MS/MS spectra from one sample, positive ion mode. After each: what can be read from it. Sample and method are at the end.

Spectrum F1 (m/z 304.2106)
81.0700: 16 C6H9+
85.0648: 15 C5H9O+
93.0700: 16 C7H9+
95.0490: 23 C6H7O+
99.0438: 43 C5H7O2+
101.0598: 24 C5H9O2+
107.0489: 23 C7H7O+
107.0855: 17 C8H11+
109.0647: 24 C7H9O+
123.0440: 20 C7H7O2+
123.0802: 22
125.0597: 23 C7H9O2+
137.0597: 100 C8H9O2+
139.0390: 39 C7H7O3+
139.0751: 15 C8H11O2+
141.0909: 22 C8H13O2+
151.0389: 50 C8H7O3+
163.1109: 14 C11H15O+
165.0912: 15 C10H13O2+
167.1072: 15 C10H15O2+
205.1229: 33 C13H17O2+
223.1333: 34 C13H19O3+
233.1176: 18
241.1425: 37 C13H21O4+
251.1270: 41
259.1545: 15 C13H23O5+
268.0768: 14
269.1382: 41
What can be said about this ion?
The ion is C15H30NO5+. This ion alone may not settle the call. Confidence 0.92. Retention time: 2.1 min.

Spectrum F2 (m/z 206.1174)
56.9653: 3
70.0655: 21 C4H8N+
79.0544: 3 C6H7+
81.0701: 4 C6H9+
93.0699: 3 C7H9+
95.0492: 3 C6H7O+
95.0853: 3 C7H11+
97.0648: 3
105.0697: 3 C8H9+
107.0858: 5 C8H11+
109.0647: 4 C7H9O+
111.0810: 1
119.0854: 3 C9H11+
121.1012: 3
123.0806: 11
137.0598: 70 C8H9O2+
138.0629: 2
143.0017: 2
147.0420: 7
147.0805: 4 C10H11O+
149.0962: 10 C10H13O+
151.0757: 5 C9H11O2+
161.0123: 6
161.0961: 3 C11H13O+
169.0865: 2
178.0499: 4
191.0943: 9 C11H13NO2+•
206.1177: 100 C12H16NO2+ precursor
Best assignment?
Best ion formula, uncertain: C12H16NO2+. Confidence 0.81. Retention time: 1.4 min.

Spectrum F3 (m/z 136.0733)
56.9653: 14
67.0546: 7 C5H7+
73.0651: 100 C4H9O+
74.0684: 6
79.0182: 1
79.0544: 10 C6H7+
81.0700: 11 C6H9+
89.0598: 13
91.0542: 15
93.0699: 9
95.0493: 10 C6H7O+
95.0856: 4
97.9913: 2
105.0699: 6
107.0492: 3
107.0854: 8
109.0648: 11
109.1012: 1
115.0468: 9
116.0307: 1
118.0463: 1
118.0652: 1
119.0492: 4
122.0358: 1
124.0279: 3
124.0526: 7
125.0358: 3
136.0739: 30 C6H11NNaO+ precursor
What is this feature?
The ion is C6H11NNaO+. This ion alone may not settle the call. Confidence 0.98. Retention time: 1.0 min.

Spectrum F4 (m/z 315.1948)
57.0705: 7
69.0702: 5
81.0701: 7
95.0855: 14
97.1013: 5
109.1012: 18
121.1011: 6
135.1167: 5
147.0813: 13 C10H11O+
149.1325: 5
155.1062: 4
173.1321: 4 C13H17+
187.1118: 100 C13H15O+
188.1155: 4
199.1119: 8 C14H15O+
209.1521: 4
251.1788: 5 C19H23+
263.3172: 4
269.1904: 5 C19H25O+
315.1953: 52 C20H27O3+ precursor
Best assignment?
[M+H]+ of C20H26O3. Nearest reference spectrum 1,4a-dimethyl-9-oxo-7-propan-2-yl-3,4,10,10a-tetrahydro-2H-phenanthrene-1-carboxylic acid, CC(C)c1ccc2c(c1)C(=O)CC1C(C)(C(=O)O)CCCC21C; the fit is partial, so an isomer is as likely. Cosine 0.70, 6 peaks. Retention time: 0.2 min.

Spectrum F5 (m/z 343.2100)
56.9652: 1
57.0473: 1
65.9886: 2
89.0602: 2
95.0854: 2
97.0285: 2
125.0971: 2
140.0686: 3
155.0706: 2
181.0497: 20
183.0993: 100 C8H16NaO3+
184.1024: 2
189.0428: 2
199.0635: 3
217.0754: 3
Annotation?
The ion is C16H32NaO6+. Confidence 0.99. Retention time: 0.9 min.

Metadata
Species: Homo sapiens
Acquired on: Q Exactive
Method: C18 positive ESI, Q Exactive
Material: anal region
Extract: ethanol-water (9:1)
Clinical group: healthy
Dataset: Amerindians UrbanizationGradient
